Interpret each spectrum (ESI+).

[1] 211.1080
211.1082 100 C10H15N2O3+ precursor
193.1339 9
193.0979 14 C10H13N2O2+ (H2O lost)
183.1134 5 C9H15N2O2+ (CO lost)
166.0861 5 C9H12NO2+ (CH3NO lost)
165.1025 14 C9H13N2O+ (CH2O2 lost)
152.0708 5 C8H10NO2+ (C2H5NO lost)
151.0871 5 C8H11N2O+ (C2H4O2 lost)
149.0600 37 C9H9O2+ (CH6N2O lost)
139.0872 13 C7H11N2O+ (C3H4O2 lost)
112.0395 4 C5H6NO2+ (C5H9NO lost)
105.0338 18 C7H5O+
72.0810 6 C4H10N+
70.0654 7 C4H8N+
Assignment: Ion C10H15N2O3+, likely [M+H]+ of C10H14N2O3; structure open. Eluted at 1.3 min.

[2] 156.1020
156.1021 75 C8H14NO2+ precursor
139.0756 9 C8H11O2+ (NH3 lost)
138.0918 100 C8H12NO+ (H2O lost)
128.1075 27 C7H14NO+ (CO lost)
113.1074 17
110.0966 29 C7H12N+ (CH2O2 lost)
110.0603 11 C6H8NO+ (C2H6O lost)
97.0649 14 C6H9O+ (C2H5NO lost)
96.0444 17 C5H6NO+ (C3H8O lost)
95.0856 14 C7H11+ (CH3NO2 lost)
84.0447 9 C4H6NO+ (C4H8O lost)
82.0289 15 C4H4NO+ (C4H10O lost)
72.0809 16 C4H10N+ (C4H4O2 lost)
70.0655 23 C4H8N+ (C4H6O2 lost)
Assignment: Ion formula C8H14NO2+; adduct and structure open. Eluted at 1.4 min.

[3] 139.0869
139.0869 71 C7H11N2O+ precursor
111.0917 3
94.0652 100 C6H8N+ (CH3NO lost)
Assignment: Ion formula C7H11N2O+; adduct and structure open. Eluted at 1.4 min.

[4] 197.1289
197.1289 100 C10H17N2O2+ precursor
180.1018 15 C10H14NO2+ (NH3 lost)
179.1182 51 C10H15N2O+ (H2O lost)
179.0824 13
166.0866 6 C9H12NO2+ (CH5N lost)
153.1021 6 C8H13N2O+ (C2H4O lost)
152.1072 8 C9H14NO+ (CH3NO lost)
151.0868 10 C8H11N2O+ (C2H6O lost)
141.1027 6 C7H13N2O+ (C3H4O lost)
138.0917 25 C8H12NO+ (C2H5NO lost)
137.1077 10 C8H13N2+ (C2H4O2 lost)
127.0872 12 C6H11N2O+ (C4H6O lost)
84.0808 6 C5H10N+
70.0655 37 C4H8N+
Assignment: Ion formula C10H17N2O2+; adduct and structure open. Eluted at 1.4 min.

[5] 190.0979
190.0977 100 C10H12N3O+ precursor
173.1078 7
173.0712 8 C10H9N2O+ (NH3 lost)
172.0962 4
163.0864 5 C9H11N2O+ (HCN lost)
162.1027 10 C9H12N3+ (CO lost)
147.0918 4 C9H11N2+ (HNCO lost)
146.0605 6 C9H8NO+ (CH4N2 lost)
123.0920 4 C7H11N2+ (C3HNO lost)
121.0841 5
120.0811 75 C8H10N+ (C2H2N2O lost)
107.0491 3 C7H7O+ (C3H5N3 lost)
82.0649 3 C5H8N+
70.0655 54 C4H8N+
Assignment: Ion formula C10H12N3O+; adduct and structure open. Eluted at 1.4 min.

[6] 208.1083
208.1089 100 C10H14N3O2+ precursor
191.1175 25
191.0821 31 C10H11N2O2+ (NH3 lost)
190.1225 22
190.0856 8
189.1034 11
180.1134 85 C9H14N3O+ (CO lost)
163.1230 49
163.0861 24 C9H11N2O+ (CH3NO lost)
124.0757 9 C7H10NO+ (C3H4N2O lost)
110.0602 12 C6H8NO+ (C4H6N2O lost)
109.0763 85 C6H9N2+ (C4H5NO2 lost)
82.0652 8 C5H8N+
70.0654 46 C4H8N+
Assignment: Ion formula C10H14N3O2+; adduct and structure open. Eluted at 1.3 min.

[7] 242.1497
225.1234 6 C11H17N2O3+ (NH3 lost)
198.1322 6
197.1289 100 C10H17N2O2+ (CH3NO lost)
183.1497 5 C10H19N2O+ (CHNO2 lost)
141.0662 15 C6H9N2O2+
131.1181 6 C6H15N2O+
129.0663 16 C5H9N2O2+
116.0707 4 C5H10NO2+
98.0602 4
86.0966 96 C5H12N+
84.0809 7 C5H10N+
84.0446 35 C4H6NO+
72.0810 9 C4H10N+
70.0655 23 C4H8N+
Assignment: Ion C11H20N3O3+, likely [M+H]+ of C11H19N3O3; structure open. Eluted at 1.4 min.
Ranked candidates for C11H19N3O3 [M+H]+: CC(C)CC1NC(=O)C(CCC(N)=O)NC1=O (0.50); CC(C)CC(NC(=O)C1CCC(=O)N1)C(N)=O (0.14); other (0.36)

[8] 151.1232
151.1232 100 C9H15N2+ precursor
134.0966 14 C9H12N+ (NH3 lost)
134.0604 5
133.0764 2
128.0194 8
124.0763 3
110.0600 8
110.0085 5
109.0766 4 C6H9N2+ (C3H6 lost)
108.0810 2 C7H10N+ (C2H5N lost)
100.0246 2
95.0603 2 C5H7N2+ (C4H8 lost)
82.0653 14 C5H8N+ (C4H7N lost)
82.0139 2
Assignment: Ion formula C9H15N2+; adduct and structure open. Eluted at 1.3 min.

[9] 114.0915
114.0916 100 C6H12NO+ precursor
97.1014 2
97.0650 4 C6H9O+ (NH3 lost)
96.0809 2 C6H10N+ (H2O lost)
83.0494 18 C5H7O+ (CH5N lost)
72.9375 8
72.0812 11 C4H10N+ (C2H2O lost)
71.0858 6 C5H11+ (HNCO lost)
70.0655 2 C4H8N+ (C2H4O lost)
69.0703 16 C5H9+ (CH3NO lost)
68.0500 3 C4H6N+ (C2H6O lost)
58.0292 4 C2H4NO+ (C4H8 lost)
57.0699 2 C4H9+ (C2H3NO lost)
55.0547 6 C4H7+ (C2H5NO lost)
Assignment: Ion formula C6H12NO+; adduct and structure open. Eluted at 1.4 min.

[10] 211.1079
211.1082 100 C10H15N2O3+ precursor
193.1342 6
193.0988 10
183.1136 3 C9H15N2O2+ (CO lost)
167.1184 4 C9H15N2O+ (CO2 lost)
165.1023 16 C9H13N2O+ (CH2O2 lost)
149.0600 22 C9H9O2+ (CH6N2O lost)
117.1023 4
113.0713 7 C5H9N2O+ (C5H6O2 lost)
105.0336 9 C7H5O+
100.0755 3 C5H10NO+
94.0287 3 C5H4NO+
84.0809 3 C5H10N+
70.0655 18 C4H8N+
Assignment: Ion C10H15N2O3+, likely [M+H]+ of C10H14N2O3; structure open. Eluted at 1.4 min.
Ranked candidates for C10H14N2O3 [M+H]+: Cyclic-Pro-hyp, O=C1C2CC(O)CN2C(=O)C2CCCN12 (0.04); 3-methyl-2-(1H-pyrrole-2-carbonylamino)butanoic acid, CC(C)C(NC(=O)c1ccc[nH]1)C(=O)O (0.04); Pelopurin A, O=C1C2CCCN2C(=O)C2(O)CCCN12 (0.03); other (0.89)

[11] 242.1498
225.1229 34 C11H17N2O3+ (NH3 lost)
211.1447 13
197.1290 50 C10H17N2O2+ (CH3NO lost)
183.1495 60 C10H19N2O+ (CHNO2 lost)
154.0863 7 C8H12NO2+ (C3H8N2O lost)
145.1341 18 C7H17N2O+ (C4H3NO2 lost)
141.0663 9 C6H9N2O2+
129.1026 8 C6H13N2O+
116.0709 14 C5H10NO2+
86.0966 54 C5H12N+
84.0809 10 C5H10N+
84.0445 15 C4H6NO+
72.0812 15 C4H10N+
70.0655 100 C4H8N+
Assignment: Ion formula C11H20N3O3+; adduct and structure open. Class: Carboxylic acids and derivatives. Eluted at 1.3 min.
Ranked candidates for C11H19N3O3 [M+H]+: CC(C)CC1NC(=O)C(CCC(N)=O)NC1=O (0.12); other (0.88)

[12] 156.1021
156.1021 100 C8H14NO2+ precursor
139.0756 9 C8H11O2+ (NH3 lost)
138.0918 27 C8H12NO+ (H2O lost)
138.0010 7
137.0602 9
128.1075 19 C7H14NO+ (CO lost)
124.0759 9 C7H10NO+ (CH4O lost)
111.0805 6 C7H11O+ (CH3NO lost)
110.0965 10 C7H12N+ (CH2O2 lost)
109.0651 8 C7H9O+ (CH5NO lost)
96.0808 6 C6H10N+ (C2H4O2 lost)
95.0856 9 C7H11+ (CH3NO2 lost)
86.0966 47 C5H12N+ (C3H2O2 lost)
70.0654 10 C4H8N+ (C4H6O2 lost)
Assignment: Ion formula C8H14NO2+; adduct and structure open. Eluted at 1.3 min.

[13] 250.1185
250.1187 100 C12H16N3O3+ precursor
233.1283 6
233.0930 6 C12H13N2O3+ (NH3 lost)
232.1439 7
222.1239 86 C11H16N3O2+ (CO lost)
205.0970 9 C11H13N2O2+ (CH3NO lost)
204.1137 8 C11H14N3O+ (CH2O2 lost)
181.0973 5 C9H13N2O2+ (C3H3NO lost)
169.0861 5 C9H13O3+ (C3H3N3 lost)
139.0867 6 C7H11N2O+
125.0714 5 C6H9N2O+
113.0711 5 C5H9N2O+
84.0807 6 C5H10N+
70.0654 14 C4H8N+
Assignment: Ion formula C12H16N3O3+; adduct and structure open. Eluted at 1.3 min.

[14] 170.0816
170.0810 6 C8H12NO3+ precursor
152.1070 4
152.0706 16 C8H10NO2+ (H2O lost)
138.0554 5 C7H8NO2+ (CH4O lost)
124.0760 100 C7H10NO+ (CH2O2 lost)
123.0805 8
111.0807 4 C7H11O+ (CHNO2 lost)
111.0443 8 C6H7O2+ (C2H5NO lost)
110.0601 5 C6H8NO+ (C2H4O2 lost)
109.0650 24 C7H9O+ (CH3NO2 lost)
96.0806 6 C6H10N+ (C2H2O3 lost)
95.0493 4 C6H7O+ (C2H5NO2 lost)
81.0701 7 C6H9+ (C2H3NO3 lost)
70.0654 7 C4H8N+
Assignment: Ion formula C8H12NO3+; adduct and structure open. Eluted at 1.4 min.

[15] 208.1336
192.1391 11
191.1175 25
191.0822 11
190.1229 11 C12H16NO+ (H2O lost)
176.0822 9
165.1022 17
163.1231 8
163.0868 10
150.0918 10 C9H12NO+ (C3H6O lost)
149.1074 7
93.0446 6
88.0758 18 C4H10NO+
71.0689 7
70.0655 100 C4H8N+
Assignment: Ion formula C12H18NO2+; adduct and structure open. Eluted at 1.5 min.

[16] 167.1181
152.0710 77
150.0915 51 C9H12NO+ (NH3 lost)
137.0714 19 C7H9N2O+ (C2H6 lost)
127.0756 18
124.0761 40 C7H10NO+ (C2H5N lost)
123.0807 54 C8H11O+ (CH4N2 lost)
111.0443 30
110.0607 35 C6H8NO+ (C3H7N lost)
109.0650 100 C7H9O+ (C2H6N2 lost)
99.0919 19 C5H11N2+ (C4H4O lost)
95.0492 21 C6H7O+ (C3H8N2 lost)
94.0288 19 C5H4NO+ (C4H11N lost)
81.0701 37 C6H9+ (C3H6N2O lost)
70.0655 20 C4H8N+ (C5H7NO lost)
Assignment: Ion formula C9H15N2O+; adduct and structure open. Eluted at 1.3 min.

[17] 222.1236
222.1266 43 C11H16N3O2+ precursor
205.1337 21
205.0973 24 C11H13N2O2+ (NH3 lost)
204.1140 14 C11H14N3O+ (H2O lost)
177.1025 100 C10H13N2O+ (CH3NO lost)
155.0816 24 C7H11N2O2+ (C4H5N lost)
151.0869 14 C8H11N2O+ (C3H5NO lost)
149.1077 20 C9H13N2+ (C2H3NO2 lost)
127.0868 96 C6H11N2O+ (C5H5NO lost)
120.0811 12 C8H10N+
109.0762 24 C6H9N2+
84.0809 12 C5H10N+
80.0497 18 C5H6N+
70.0654 74 C4H8N+
Assignment: Ion formula C11H16N3O2+; adduct and structure open. Class: Carboxylic acids and derivatives. Eluted at 1.4 min.

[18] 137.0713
137.0712 82 C7H9N2O+ precursor
119.0608 15 C7H7N2+ (H2O lost)
110.0603 100 C6H8NO+ (HCN lost)
109.0649 8
96.0809 5
96.0448 4
95.0604 6 C5H7N2+ (C2H2O lost)
92.0496 7 C6H6N+ (CH3NO lost)
91.0543 14
81.0700 5 C6H9+ (CN2O lost)
81.0452 5 C4H5N2+ (C3H4O lost)
Assignment: Ion formula C7H9N2O+; adduct and structure open. Eluted at 1.4 min.

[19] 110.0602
110.0603 100 C6H8NO+ precursor
105.0034 4
100.0243 4
87.0039 2
86.9928 4
82.0654 29 C5H8N+ (CO lost)
82.0139 2
81.0702 2
80.0496 1 C5H6N+ (CH2O lost)
79.0544 2
68.9826 3
67.0546 2 C5H7+ (HNCO lost)
67.0421 2
67.0295 1
Assignment: Ion formula C6H8NO+; adduct and structure open. Eluted at 1.4 min.

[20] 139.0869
139.0869 100 C7H11N2O+ precursor
111.0917 3 C6H11N2+ (CO lost)
107.9987 2
96.0681 3
94.0652 4 C6H8N+ (CH3NO lost)
Assignment: Ion formula C7H11N2O+; adduct and structure open. Eluted at 1.3 min.

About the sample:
Organism or sample type: Homo sapiens
Mass spectrometer: Q Exactive
Study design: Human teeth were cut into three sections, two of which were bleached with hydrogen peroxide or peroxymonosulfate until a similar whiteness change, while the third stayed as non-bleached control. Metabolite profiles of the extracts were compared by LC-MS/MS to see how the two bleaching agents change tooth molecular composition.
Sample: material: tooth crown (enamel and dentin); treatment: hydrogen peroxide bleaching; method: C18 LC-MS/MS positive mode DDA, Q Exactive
Title: phase 3 300 human teeth samples
